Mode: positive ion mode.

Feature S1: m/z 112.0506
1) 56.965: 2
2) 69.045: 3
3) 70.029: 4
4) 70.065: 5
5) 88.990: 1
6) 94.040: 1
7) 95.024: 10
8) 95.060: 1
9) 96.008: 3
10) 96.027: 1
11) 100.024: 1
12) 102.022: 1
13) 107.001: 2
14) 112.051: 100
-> Likely formula C4H5N3O ([M+H]+, ion C4H6N3O+). Class: Diazines. Elutes at 21 s.
Peak formulas, by exact mass: 112.051: C4H6N3O+ precursor; 95.024: C4H3N2O+ (loss of NH3); 94.040: C4H4N3+ (loss of H2O); 70.029: C3H4NO+ (loss of CH2N2); 69.045: C3H5N2+ (loss of HNCO)
Structure candidates for C4H5N3O [M+H]+, most likely first: 0.38 Cytosine, N=c1ccnc(O)[nH]1; 0.13 Isocytosine, Nc1nc(=O)cc[nH]1; 0.05 1,3-dihydro-1,3,5-triazepin-2-one, O=C1NC=CN=CN1; 0.44 not listed

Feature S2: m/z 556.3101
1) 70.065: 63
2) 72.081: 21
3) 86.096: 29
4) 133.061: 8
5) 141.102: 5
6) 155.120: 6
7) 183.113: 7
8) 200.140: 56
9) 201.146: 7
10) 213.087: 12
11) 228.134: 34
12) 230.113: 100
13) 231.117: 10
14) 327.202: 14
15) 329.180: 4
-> Likely formula C24H41N7O8 ([M+H]+, ion C24H42N7O8+). Elutes at 112 s.
Peak formulas, by exact mass: 230.113: C9H16N3O4+; 228.134: C10H18N3O3+; 213.087: C9H13N2O4+; 200.140: C9H18N3O2+; 183.113: C9H15N2O2+; 141.102: C7H13N2O+; 133.061: C4H9N2O3+; 86.096: C5H12N+; 72.081: C4H10N+; 70.065: C4H8N+
Structure candidates for C24H41N7O8 [M+H]+, most likely first: 0.12 CCC(C)C(NC(=O)C(N)CC(N)=O)C(=O)NC(C(=O)N1CCCC1C(=O)NC(CC(N)=O)C(=O)O)C(C)C (in silico); 0.03 CC(C)CC(NC(=O)C(N)CC(N)=O)C(=O)NC(C(=O)N1CCCC1C(=O)NC(CC(N)=O)C(=O)O)C(C)C (in silico); 0.85 not listed

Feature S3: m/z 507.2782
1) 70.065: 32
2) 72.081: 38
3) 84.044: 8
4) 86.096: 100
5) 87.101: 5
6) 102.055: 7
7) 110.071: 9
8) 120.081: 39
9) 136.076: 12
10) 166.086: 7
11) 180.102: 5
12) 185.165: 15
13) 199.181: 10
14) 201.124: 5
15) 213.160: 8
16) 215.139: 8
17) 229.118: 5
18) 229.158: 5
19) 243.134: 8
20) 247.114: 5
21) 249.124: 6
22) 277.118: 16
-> Likely formula C25H38N4O7 ([M+H]+, ion C25H39N4O7+). Elutes at 165 s.
Peak formulas, by exact mass: 277.118: C14H17N2O4+; 249.124: C13H17N2O3+; 243.134: C11H19N2O4+; 229.158: C16H21O+; 229.118: C10H17N2O4+; 215.139: C10H19N2O3+; 213.160: C11H21N2O2+; 201.124: C9H17N2O3+; 199.181: C11H23N2O+; 185.165: C10H21N2O+; 180.102: C10H14NO2+; 166.086: C9H12NO2+; 136.076: C8H10NO+; 120.081: C8H10N+; 110.071: C5H8N3+; 102.055: C4H8NO2+; 86.096: C5H12N+; 84.044: C4H6NO+; 72.081: C4H10N+; 70.065: C4H8N+

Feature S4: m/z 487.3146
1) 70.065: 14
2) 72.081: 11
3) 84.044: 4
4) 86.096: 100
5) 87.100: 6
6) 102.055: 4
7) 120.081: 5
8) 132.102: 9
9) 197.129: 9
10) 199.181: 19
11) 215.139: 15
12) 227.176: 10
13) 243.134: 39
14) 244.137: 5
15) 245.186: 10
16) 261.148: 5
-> Likely formula C23H42N4O7 ([M+H]+, ion C23H43N4O7+). Elutes at 169 s.
Peak formulas, by exact mass: 261.148: C16H21O3+; 245.186: C12H25N2O3+; 243.134: C11H19N2O4+; 227.176: C12H23N2O2+; 215.139: C10H19N2O3+; 199.181: C11H23N2O+; 197.129: C10H17N2O2+; 132.102: C6H14NO2+; 120.081: C8H10N+; 102.055: C4H8NO2+; 86.096: C5H12N+; 84.044: C4H6NO+; 72.081: C4H10N+; 70.065: C4H8N+

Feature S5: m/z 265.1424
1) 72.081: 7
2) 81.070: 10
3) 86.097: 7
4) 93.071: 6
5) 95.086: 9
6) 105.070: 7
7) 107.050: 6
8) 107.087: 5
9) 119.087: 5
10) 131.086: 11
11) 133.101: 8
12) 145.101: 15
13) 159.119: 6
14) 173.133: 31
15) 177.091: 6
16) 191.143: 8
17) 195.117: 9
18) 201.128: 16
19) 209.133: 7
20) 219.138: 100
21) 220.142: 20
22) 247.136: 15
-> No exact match. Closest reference: Gibberellin A12, C=C1CC23CC1CCC2C1(C)CCCC(C)(C(=O)O)C1C3C(=O)O ([M+H]+ 333.2060), shifted by -68.0626 (-C5H8). That gives C15H20O4 ([M+H]+). The formula is firmer than the structure. Elutes at 177 s.
Peak formulas, by exact mass: 219.138: C14H19O2+ (loss of CH2O2); 201.128: C14H17O+ (loss of CH2O2 + H2O); 191.143: C13H19O+ (loss of C2H2O3); 173.133: C13H17+ (loss of C2H4O4); 145.101: C11H13+ (loss of C4H8O4); 133.101: C10H13+ (loss of C5H8O4); 131.086: C10H11+ (loss of C5H10O4); 107.087: C8H11+ (loss of C7H10O4); 105.070: C8H9+ (loss of C7H12O4); 95.086: C7H11+ (loss of C8H10O4); 93.071: C7H9+ (loss of C8H12O4); 81.070: C6H9+ (loss of C9H12O4)

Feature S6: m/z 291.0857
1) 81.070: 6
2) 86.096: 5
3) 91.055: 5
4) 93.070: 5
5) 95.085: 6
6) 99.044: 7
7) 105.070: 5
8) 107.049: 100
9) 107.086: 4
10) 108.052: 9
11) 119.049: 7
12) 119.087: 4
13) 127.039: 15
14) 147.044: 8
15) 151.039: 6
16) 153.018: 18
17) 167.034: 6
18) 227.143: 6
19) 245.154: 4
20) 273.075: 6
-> Likely formula C15H14O6 ([M+H]+, ion C15H15O6+). Elutes at 179 s.
Peak formulas, by exact mass: 273.075: C15H13O5+ (loss of H2O); 167.034: C8H7O4+ (loss of C7H8O2); 153.018: C7H5O4+ (loss of C8H10O2); 151.039: C8H7O3+ (loss of C7H8O3); 147.044: C9H7O2+ (loss of C6H8O4); 127.039: C6H7O3+ (loss of C9H8O3); 119.049: C8H7O+ (loss of C7H8O5); 107.086: C8H11+ (loss of C7H4O6); 107.049: C7H7O+ (loss of C8H8O5); 105.070: C8H9+ (loss of C7H6O6); 99.044: C5H7O2+ (loss of C10H8O4); 95.085: C7H11+ (loss of C8H4O6); 93.070: C7H9+ (loss of C8H6O6); 91.055: C7H7+; 81.070: C6H9+
Structure candidates for C15H14O6 [M+H]+, most likely first: 0.46 Nubigenol, O=C(c1c(O)cc(O)cc1O)C(O)Cc1ccc(O)cc1; 0.54 not listed

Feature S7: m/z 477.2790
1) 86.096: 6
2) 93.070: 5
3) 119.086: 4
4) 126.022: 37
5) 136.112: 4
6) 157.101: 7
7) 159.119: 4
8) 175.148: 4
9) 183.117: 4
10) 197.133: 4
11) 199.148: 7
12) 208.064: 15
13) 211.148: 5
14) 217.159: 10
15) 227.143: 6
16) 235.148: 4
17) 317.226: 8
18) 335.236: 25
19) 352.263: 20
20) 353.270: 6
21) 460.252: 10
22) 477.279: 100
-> Formula only (level 4): ion C26H41N2O4S+; adduct uncertain. Elutes at 192 s.
Peak formulas, by exact mass: 477.279: C26H41N2O4S+ precursor; 460.252: C26H38NO4S+ (loss of NH3); 353.270: C21H37O4+ (loss of C5H4N2S); 352.263: C24H34NO+ (loss of C2H7NO3S); 227.143: C16H19O+; 217.159: C15H21O+; 211.148: C16H19+; 208.064: C7H14NO4S+; 199.148: C15H19+; 197.133: C15H17+; 183.117: C14H15+; 175.148: C13H19+; 157.101: C12H13+; 136.112: C9H14N+; 126.022: C2H8NO3S+; 119.086: C9H11+; 93.070: C7H9+; 86.096: C5H12N+

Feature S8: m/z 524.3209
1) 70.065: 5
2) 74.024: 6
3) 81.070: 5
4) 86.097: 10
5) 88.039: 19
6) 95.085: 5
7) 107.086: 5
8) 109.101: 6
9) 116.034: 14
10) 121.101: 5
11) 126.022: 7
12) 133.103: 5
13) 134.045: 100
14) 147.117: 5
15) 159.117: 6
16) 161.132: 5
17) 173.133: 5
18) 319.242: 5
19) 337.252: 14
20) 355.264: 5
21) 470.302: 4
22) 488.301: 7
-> Ion formula C28H46NO8+; adduct and structure open. Class: Steroids and steroid derivatives. Elutes at 213 s.
Peak formulas, by exact mass: 488.301: C28H42NO6+ (loss of 2 H2O); 355.264: C24H35O2+ (loss of C4H11NO6); 173.133: C13H17+; 161.132: C12H17+; 159.117: C12H15+; 147.117: C11H15+; 134.045: C4H8NO4+; 121.101: C9H13+; 116.034: C4H6NO3+; 109.101: C8H13+; 107.086: C8H11+; 95.085: C7H11+; 88.039: C3H6NO2+; 86.097: C5H12N+; 81.070: C6H9+; 74.024: C2H4NO2+; 70.065: C4H8N+

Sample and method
Source: Mus musculus
Mass spectrometer: Q-Exactive
Preparation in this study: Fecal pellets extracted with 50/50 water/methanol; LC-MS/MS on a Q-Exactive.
Latitude and longitude as deposited: 32.84 N, 117.26 W
Cage: 7
Material: feces
Genotype: LDLR knockout
Setting: On counter
Extract: 50/50 water/methanol
Time: collection 3
Medium: high-fat diet
Dose: 6 weeks
Treatment: room air control
Dataset: Mouse Fecal Metabolites
